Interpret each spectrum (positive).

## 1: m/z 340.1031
strong (>30%): 164.070 [C9H10NO2+]
medium (5-30%): 113.023 [C5H5O3+] 137.060 [C8H9O2+] 141.017 [C6H5O4+] 146.060 [C9H8NO+] 147.045 [C9H7O2+] 165.073 166.087 [C9H12NO2+]
weak (<5%): 85.028 [C4H5O2+] 95.013 119.048 [C8H7O+] 148.076 [C9H10NO+] 149.046 160.077
Best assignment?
Ion C15H18NO8+, likely [M+H]+ of C15H17NO8; structure open. Class: Organooxygen compounds. (p = 0.92). Retention 2.6 min.
Structure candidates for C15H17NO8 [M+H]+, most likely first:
  O=C1CCc2cc(OC3OC(C(=O)O)C(O)C(O)C3O)ccc2N1 0.28
  C=CC(=O)Nc1ccc(OC2OC(C(=O)O)C(O)C(O)C2O)cc1 0.04
  5-Hydroxy-6-methoxyindole glucuronide, COc1cc2[nH]ccc2cc1OC1OC(C(=O)O)C(O)C(O)C1O 0.04
  something else 0.64

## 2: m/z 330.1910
strong (>30%): 85.028 [C4H5O2+] 123.080 [C8H11O+] 151.075 [C9H11O2+] 330.190 [C16H28NO6+ precursor]
medium (5-30%): 95.085 [C7H11+] 105.068 109.065 [C7H9O+] 124.083 137.059 [C8H9O2+] 144.102 [C7H14NO2+] 153.101 157.084 169.086 [C9H13O3+] 253.108 [C13H17O5+ loss of C3H11NO]
Annotation?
Level 3: CAR 9:2;O2 | C16H27NO6 | [M+H]+. Retention 2.6 min.

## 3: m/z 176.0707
strong (>30%): 130.065 [C9H8N+ loss of CH2O2]
medium (5-30%): 103.054 [C8H7+ loss of C2H3NO2] 131.068
weak (<5%): 89.039
Best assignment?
Composition C10H10NO2+; not identified further. (p = 1.00). Retention 2.7 min.

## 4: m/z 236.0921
strong (>30%): 148.039 [C8H6NO2+ loss of C4H8O2] 162.089 190.087 [C11H12NO2+ loss of CH2O2]
medium (5-30%): 120.044 [C7H6NO+] 120.081 [C8H10N+] 133.053 145.076 146.060 [C9H8NO+ loss of C3H6O3] 147.068 [C9H9NO+•] 148.075 [C9H10NO+ loss of C3H4O3] 149.045 160.073 161.071 172.076 [C11H10NO+ loss of CH2O2 + H2O]
Annotation?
Ion C12H14NO4+, likely [M+H]+ of C12H13NO4; structure open. (p = 0.94). Retention 2.8 min.

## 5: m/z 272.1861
strong (>30%): 85.029 [C4H5O2+]
medium (5-30%): 83.086 [C6H11+] 105.068 111.082 119.085 [C9H11+] 144.103 [C7H14NO2+] 147.081 [C10H11O+] 207.089 211.146 212.069 213.112 [C11H17O4+ loss of C3H9N] 244.062 259.083 272.184 [C14H26NO4+ precursor]
What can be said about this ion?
acylcarnitine; CAR 7:1; C14H25NO4; [M+H]+. Retention 2.9 min.

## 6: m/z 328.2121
strong (>30%): 85.029 [C4H5O2+] 149.097 [C10H13O+] 153.091 [C9H13O2+] 154.087 [C8H12NO2+] 328.210 [C17H30NO5+ precursor]
medium (5-30%): 81.069 107.086 [C8H11+] 109.064 [C7H9O+] 122.026 137.095 [C9H13O+] 144.102 [C7H14NO2+] 148.038 165.091 [C10H13O2+] 167.106 [C10H15O2+]
Which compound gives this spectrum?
Level 3: CAR 10:2;O | C17H29NO5 | [M+H]+. Retention 3.0 min.

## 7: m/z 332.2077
strong (>30%): 85.029 [C4H5O2+] 171.101 [C9H15O3+] 332.206 [C16H30NO6+ precursor]
medium (5-30%): 81.071 [C6H9+] 97.100 [C7H13+] 123.116 [C9H15+] 125.095 [C8H13O+] 135.078 144.103 153.091 [C9H13O2+] 155.107 [C9H15O2+] 189.115 255.124 [C13H19O5+ loss of C3H11NO] 330.228
Which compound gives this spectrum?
CAR 9:1;O2, C16H29NO6, [M+H]+; acylcarnitine by its class-specific fragments. Only the carbons, unsaturation and extra oxygens of the chain are known. Retention 3.0 min.

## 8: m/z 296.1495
strong (>30%): 85.029 [C4H5O2+] 135.044 [C8H7O2+]
medium (5-30%): 79.056 86.032 105.069 107.049 [C7H7O+] 136.046 144.100 153.055 [C8H9O3+] 237.077 296.151 [C15H22NO5+ precursor]
weak (<5%): 128.062 149.060 [C9H9O2+] 191.080
What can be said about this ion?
Composition C15H22NO5+; not identified further. (p = 0.99). Retention 3.1 min.

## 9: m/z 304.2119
strong (>30%): 85.028 [C4H5O2+] 304.212 [C15H30NO5+ precursor]
medium (5-30%): 103.040 125.095 [C8H13O+] 131.085 [C10H11+] 144.101 [C7H14NO2+] 145.050 [C6H9O4+] 159.092 227.126
weak (<5%): 83.086 [C6H11+] 86.031 97.101 [C7H13+] 119.084 146.059 [C9H8NO+]
Best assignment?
Fragments are those of a acylcarnitine. Mass fits CAR 8:0;O, C15H29NO5, as [M+H]+. Retention 3.1 min.

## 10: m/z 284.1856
strong (>30%): 85.028 [C4H5O2+]
medium (5-30%): 93.068 95.085 [C7H11+] 105.071 130.064 131.085 [C10H11+] 144.100 145.100 169.099 197.080 [C10H13O4+ loss of C5H13N] 211.150 225.111 239.180 284.185 [C15H26NO4+ precursor]
Best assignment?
Fragments are those of a acylcarnitine. Mass fits CAR 8:2, C15H25NO4, as [M+H]+. Retention 3.1 min.

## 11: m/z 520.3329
strong (>30%): 89.060 [C4H9O2+] 133.086 [C6H13O3+] 177.112 [C8H17O4+]
medium (5-30%): 87.045 [C4H7O2+] 131.071 [C6H11O3+] 134.089 197.081 199.021 323.161 503.306 [C22H47O12+ loss of NH3]
weak (<5%): 178.115 221.140 342.180 343.191
What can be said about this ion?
Formula C22H46O12, ion [M+NH4]+. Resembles undecaethylene glycol (OCCOCCOCCOCCOCCOCCOCCOCCOCCOCCOCCO) but not peak for peak; possibly an isomer. Retention 3.2 min.

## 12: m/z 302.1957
strong (>30%): 85.029 [C4H5O2+] 105.070 [C8H9+] 116.069 119.085 [C9H11+] 144.102 [C7H14NO2+] 147.080 [C10H11O+] 158.118 [C8H16NO2+] 161.095 [C11H13O+] 189.091 [C12H13O2+] 302.196 [C15H28NO5+ precursor]
medium (5-30%): 99.079 117.070 [C9H9+] 133.100 143.086 [C11H11+]
Identity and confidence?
acylcarnitine; CAR 8:1;O; C15H27NO5; [M+H]+. Retention 3.3 min.

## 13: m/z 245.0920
strong (>30%): 170.060 [C11H8NO+ loss of C2H5NO2]
medium (5-30%): 115.054 [C9H7+] 142.065 [C10H8N+] 171.063
Annotation?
Ion C13H13N2O3+, likely [M+H]+ of C13H12N2O3; structure open. (p = 1.00). Retention 3.3 min.
Structure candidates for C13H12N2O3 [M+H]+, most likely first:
  Indolyl-3-acryloylglycine, O=C(O)CNC(=O)C=Cc1c[nH]c2ccccc12 0.30
  2-[3-(1H-indol-2-yl)prop-2-enoylamino]acetic acid, O=C(O)CNC(=O)C=Cc1cc2ccccc2[nH]1 0.18
  something else 0.52

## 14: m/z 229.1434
strong (>30%): 105.070 [C8H9+] 121.100 [C9H13+] 147.116 [C11H15+ loss of CH6O4] 165.127 [C11H17O+ loss of CH2O2 + H2O]
medium (5-30%): 81.070 [C6H9+] 91.054 [C7H7+] 93.070 [C7H9+] 107.085 [C8H11+] 109.064 [C7H9O+] 119.086 [C9H11+] 123.115 149.095 175.111 [C12H15O+ loss of 3 H2O] 193.122 [C12H17O2+ loss of 2 H2O]
What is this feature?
Level 3: C12H20O4 | [M+H]+ | FA 12:2;O2 or isomer. Only the carbons, unsaturation and extra oxygens of the chain are known. Retention 3.3 min.

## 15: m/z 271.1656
strong (>30%): 84.045 [C4H6NO+] 130.050 [C5H8NO3+]
medium (5-30%): 83.061 [C4H7N2+] 125.096 [C8H13O+] 129.066 [C5H9N2O2+] 131.054 147.076 [C5H11N2O3+]
weak (<5%): 97.101 [C7H13+] 101.070 [C4H9N2O+] 142.124
Identity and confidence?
Ion C13H23N2O4+, likely [M+H]+ of C13H22N2O4; structure open. (p = 0.94). Retention 3.4 min.

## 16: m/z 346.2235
strong (>30%): 85.028 [C4H5O2+] 139.111 [C9H15O+] 169.086 [C9H13O3+] 203.127 [C10H19O4+] 346.224 [C17H32NO6+ precursor]
medium (5-30%): 93.071 121.101 [C9H13+] 140.115 144.101 [C7H14NO2+] 185.117 [C10H17O3+] 241.143 [C13H21O4+] 269.140 287.150 [C14H23O6+ loss of C3H9N] 344.247
Which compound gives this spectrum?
CAR 10:1;O2, C17H31NO6, [M+H]+; acylcarnitine by its class-specific fragments. Retention 3.4 min.

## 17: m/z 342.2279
strong (>30%): 85.028 [C4H5O2+] 95.085 [C7H11+] 121.101 [C9H13+] 135.116 [C10H15+] 139.111 [C9H15O+] 169.087 [C9H13O3+] 342.227 [C18H32NO5+ precursor]
medium (5-30%): 93.070 [C7H9+] 123.080 [C8H11O+] 144.102 [C7H14NO2+] 145.101 [C11H13+] 153.127 [C10H17O+] 163.112 [C11H15O+] 181.121 [C11H17O2+]
Which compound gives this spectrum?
acylcarnitine; CAR 11:2;O; C18H31NO5; [M+H]+. The places of the oxygens and of any double bond are not determined. Retention 3.4 min.

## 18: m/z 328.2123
strong (>30%): 81.070 [C6H9+] 107.086 [C8H11+] 125.095 [C8H13O+] 328.212 [C17H30NO5+ precursor]
medium (5-30%): 79.054 [C6H7+] 85.028 [C4H5O2+] 93.069 95.087 123.079 126.101 144.103 [C7H14NO2+] 147.080 [C10H11O+] 188.163 269.138 [C14H21O5+ loss of C3H9N]
Identity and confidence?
Composition C17H30NO5+; not identified further. (p = 0.99). Retention 3.4 min.

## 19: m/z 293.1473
strong (>30%): 151.047 [C5H8N2NaO2+] 152.030 169.058 [C5H10N2NaO3+] 293.145 [C13H22N2NaO4+ precursor]
medium (5-30%): 86.097 [C5H12N+] 91.053 109.065 [C7H9O+] 117.069 [C9H9+] 123.051 157.104 171.045 203.071 232.092 276.121 [C13H19NNaO4+ loss of NH3]
What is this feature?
Composition C13H22N2NaO4+; not identified further. (p = 0.91). Retention 3.4 min.

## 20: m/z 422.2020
strong (>30%): 147.116 [C11H15+] 165.127 [C11H17O+] 193.122 [C12H17O2+] 211.132 [C12H19O3+] 229.144 [C12H21O4+] 245.127
medium (5-30%): 141.127 [C9H17O+] 149.133 [C11H17+] 169.123 [C10H17O2+] 180.102 [C10H14NO2+] 194.127 230.148 246.129 247.100
What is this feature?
Ion C18H32NO10+, likely [M+NH4]+ of C18H28O10; structure open. (p = 0.92). Retention 3.5 min.

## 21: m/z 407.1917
strong (>30%): 149.132 [C11H17+]
medium (5-30%): 93.070 [C7H9+] 99.080 [C6H11O+] 107.085 [C8H11+] 111.044 [C6H7O2+] 121.100 [C9H13+] 135.116 [C10H15+] 141.018 [C6H5O4+] 150.135 151.111 [C10H15O+] 167.142 [C11H19O+] 177.127 [C12H17O+] 195.137 [C12H19O2+] 233.117
What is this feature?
Ion C18H31O10+, likely [M+H]+ of C18H30O10; structure open. (p = 0.95). Retention 3.5 min.

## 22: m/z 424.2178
strong (>30%): 149.132 [C11H17+]
medium (5-30%): 93.070 [C7H9+] 99.080 [C6H11O+] 107.085 [C8H11+] 121.101 [C9H13+] 125.060 [C7H9O2+] 135.117 [C10H15+] 141.018 [C6H5O4+] 150.135 159.116 [C12H15+] 167.143 [C11H19O+] 177.128 [C12H17O+] 195.138 [C12H19O2+] 213.149 [C12H21O3+]
What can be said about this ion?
Ion C18H34NO10+, likely [M+NH4]+ of C18H30O10; structure open. (p = 0.98). Retention 3.5 min.

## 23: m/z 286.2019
strong (>30%): 85.028 [C4H5O2+]
medium (5-30%): 144.101 [C7H14NO2+] 227.128 [C12H19O4+ loss of C3H9N] 286.202 [C15H28NO4+ precursor]
weak (<5%): 86.032
Best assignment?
Composition C15H28NO4+; not identified further. (p = 1.00). Retention 3.6 min.

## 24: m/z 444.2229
strong (>30%): 151.075 [C9H11O2+]
medium (5-30%): 152.079 247.134 [C15H19O3+]
weak (<5%): 145.101 191.107 229.123 247.096 248.137 269.138
Annotation?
Ion C21H34NO9+, likely [M+NH4]+ of C21H30O9; structure open. (p = 0.94). Retention 3.6 min.
Structure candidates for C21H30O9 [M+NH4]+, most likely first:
  gamma-CEHC Glc, Cc1c(OC2OC(CO)C(O)C(O)C2O)cc2c(c1C)OC(C)(CCC(=O)O)CC2 0.37
  something else 0.63

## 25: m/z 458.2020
strong (>30%): 151.075 [C9H11O2+]
medium (5-30%): 141.018 [C6H5O4+] 152.078 247.133 [C15H19O3+] 248.136 265.144 [C15H21O4+]
weak (<5%): 175.075 229.121
Identity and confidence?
Ion C21H32NO10+, likely [M+NH4]+ of C21H28O10; structure open. (p = 1.00). Retention 3.7 min.
Structure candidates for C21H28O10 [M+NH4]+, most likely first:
  gamma-CEHC glucuronide, Cc1c(OC2OC(C(=O)O)C(O)C(O)C2O)cc2c(c1C)OC(C)(CCC(=O)O)CC2 0.45
  something else 0.55

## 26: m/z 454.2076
strong (>30%): 278.175 [C16H24NO3+]
medium (5-30%): 86.096 [C5H12N+] 141.018 [C6H5O4+] 279.179
weak (<5%): 149.059 168.138 [C10H18NO+] 193.086 [C11H13O3+]
What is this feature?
Ion C22H32NO9+, likely [M+H]+ of C22H31NO9; structure open. (p = 0.99). Retention 3.8 min.
Structure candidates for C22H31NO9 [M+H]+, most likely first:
  O=C(O)C1OC(Oc2cc(CCCCC(=O)N3CCCCC3)ccc2O)C(O)C(O)C1O (in silico) 0.12
  O=C(O)C1OC(Oc2ccc(CCCCC(=O)N3CCCCC3)cc2O)C(O)C(O)C1O (in silico) 0.10
  something else 0.78

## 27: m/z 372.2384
strong (>30%): 133.100 [C10H13+] 372.239 [C19H34NO6+ precursor]
medium (5-30%): 81.071 85.029 [C4H5O2+] 95.086 [C7H11+] 105.071 [C8H9+] 107.086 [C8H11+] 109.100 [C8H13+] 123.117 [C9H15+] 135.118 144.102 [C7H14NO2+] 147.115 151.111 [C10H15O+] 171.139
What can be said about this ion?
Lipid: CAR 12:2;O2 (C19H33NO6, [M+H]+). The places of the oxygens and of any double bond are not determined. Retention 3.8 min.

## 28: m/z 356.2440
strong (>30%): 85.028 [C4H5O2+] 151.111 [C10H15O+] 153.127 [C10H17O+] 356.242 [C19H34NO5+ precursor]
medium (5-30%): 97.064 121.065 [C8H9O+] 133.101 [C10H13+] 135.116 [C10H15+] 137.134 144.101 [C7H14NO2+] 149.134 154.130 195.139 297.169 [C16H25O5+ loss of C3H9N]
Best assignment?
Lipid: CAR 12:2;O (C19H33NO5, [M+H]+). Retention 3.8 min.

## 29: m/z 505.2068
strong (>30%): 329.175 [C20H25O4+]
medium (5-30%): 141.018 [C6H5O4+] 147.044 [C9H7O2+] 213.092 [C14H13O2+] 293.154 [C20H21O2+] 294.159 311.162 330.178
weak (<5%): 148.047 253.122 312.166 331.181
What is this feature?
Ion C26H33O10+, likely [M+H]+ of C26H32O10; structure open. (p = 0.93). Retention 3.9 min.

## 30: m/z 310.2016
strong (>30%): 85.028 [C4H5O2+]
medium (5-30%): 79.055 [C6H7+] 81.070 [C6H9+] 93.069 [C7H9+] 105.070 [C8H9+] 131.085 [C10H11+] 144.102 [C7H14NO2+] 157.050 [C7H9O4+] 251.128 [C14H19O4+ loss of C3H9N] 310.201 [C17H28NO4+ precursor]
weak (<5%): 86.032 121.101 [C9H13+] 123.116 149.095
Which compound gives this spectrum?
CAR 10:3, C17H27NO4, [M+H]+; acylcarnitine by its class-specific fragments. Double-bond position and branching are not determined. Retention 3.9 min.

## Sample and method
Organism or sample type: Homo sapiens
Acquired on: maXis
Study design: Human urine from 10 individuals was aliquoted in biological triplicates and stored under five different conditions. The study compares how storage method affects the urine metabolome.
Treatment: storage in freezer for 1 month
Material: urine
Title: Urine Storage Study 5.16.22
Keywords: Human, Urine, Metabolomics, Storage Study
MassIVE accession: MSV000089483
